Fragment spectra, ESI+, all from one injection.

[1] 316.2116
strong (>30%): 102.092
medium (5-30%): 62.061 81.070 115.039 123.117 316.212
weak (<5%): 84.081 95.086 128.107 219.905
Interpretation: C16H30NO5+; most likely C16H29NO5 as [M+H]+. No structure assigned. Likely class: Fatty Acyls. (p = 0.90). RT = 156 s.
Fragment ions: m/z 62.061 C2H8NO+; m/z 81.070 C6H9+; m/z 102.092 C5H12NO+; m/z 115.039 C5H7O3+; m/z 123.117 C9H15+ loss of C7H15NO5; m/z 128.107 C7H14NO+ loss of C9H16O4; m/z 316.212 C16H30NO5+ precursor
Structure candidates for C16H29NO5 [M+H]+, most likely first: COC(=O)CCC(=O)OCCN1C(C)(C)CC(O)CC1(C)C: 0.11; CC1(C)CC(OC(=O)CCCC(=O)O)CC(C)(C)N1CCO (in silico): 0.03; COC(=O)CCC(=O)OC1CC(C)(C)N(CCO)C(C)(C)C1 (in silico): 0.03; other: 0.83

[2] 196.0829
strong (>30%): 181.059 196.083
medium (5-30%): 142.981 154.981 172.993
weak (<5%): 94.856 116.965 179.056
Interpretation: The ion is C7H10N5O2+. May be an in-source fragment. (p = 0.92). RT = 167 s.
Fragment ions: m/z 179.056 C7H7N4O2+ loss of NH3; m/z 181.059 C6H7N5O2+•; m/z 196.083 C7H10N5O2+ precursor

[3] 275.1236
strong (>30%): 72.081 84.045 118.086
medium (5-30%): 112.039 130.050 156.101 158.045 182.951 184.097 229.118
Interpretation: C11H19N2O6+; most likely C11H18N2O6 as [M+H]+. No structure assigned. Likely class: Carboxylic acids and derivatives. (p = 0.99). RT = 169 s.
Fragment ions: m/z 72.081 C4H10N+; m/z 84.045 C4H6NO+ loss of C7H13NO5; m/z 112.039 C5H6NO2+ loss of C6H13NO4; m/z 118.086 C5H12NO2+ loss of C6H7NO4; m/z 130.050 C5H8NO3+ loss of C6H11NO3; m/z 156.101 C8H14NO2+ loss of C3H5NO4; m/z 158.045 C6H8NO4+ loss of C5H11NO2; m/z 184.097 C9H14NO3+ loss of C2H5NO3
Structure candidates for C11H18N2O6 [M+H]+, most likely first: CC(C)C(NC(=O)CCC(NC=O)C(=O)O)C(=O)O (in silico): 0.19; other: 0.81

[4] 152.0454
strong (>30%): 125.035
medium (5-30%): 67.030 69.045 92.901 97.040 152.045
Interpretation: The ion is C6H6N3O2+. (p = 1.00). RT = 167 s.
Fragment ions: m/z 67.030 C3H3N2+ loss of C3H3NO2; m/z 69.045 C3H5N2+ loss of C3HNO2; m/z 97.040 C4H5N2O+ loss of C2HNO; m/z 125.035 C5H5N2O2+ loss of HCN; m/z 152.045 C6H6N3O2+ precursor

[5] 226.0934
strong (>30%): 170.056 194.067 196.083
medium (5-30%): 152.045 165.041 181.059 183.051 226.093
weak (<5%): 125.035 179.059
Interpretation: C8H12N5O3+; most likely C8H11N5O3 as [M+H]+. No structure assigned. Likely class: Imidazopyrimidines. (p = 0.98). RT = 165 s.
Fragment ions: m/z 125.035 C5H5N2O2+ loss of C3H7N3O; m/z 152.045 C6H6N3O2+ loss of C2H6N2O; m/z 165.041 C6H5N4O2+ loss of C2H7NO; m/z 170.056 C6H8N3O3+ loss of C2H4N2; m/z 181.059 C6H7N5O2+•; m/z 183.051 C6H7N4O3+ loss of C2H5N; m/z 194.067 C7H8N5O2+ loss of CH4O; m/z 196.083 C7H10N5O2+ loss of CH2O; m/z 226.093 C8H12N5O3+ precursor

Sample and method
Species: Synechococcus elongatus
Mass spectrometer: Q Exactive HF
Preparation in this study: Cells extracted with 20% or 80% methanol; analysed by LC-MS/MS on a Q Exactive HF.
Strain: PCC 7942
Genotype: wild type
Extract: 80% methanol
Title: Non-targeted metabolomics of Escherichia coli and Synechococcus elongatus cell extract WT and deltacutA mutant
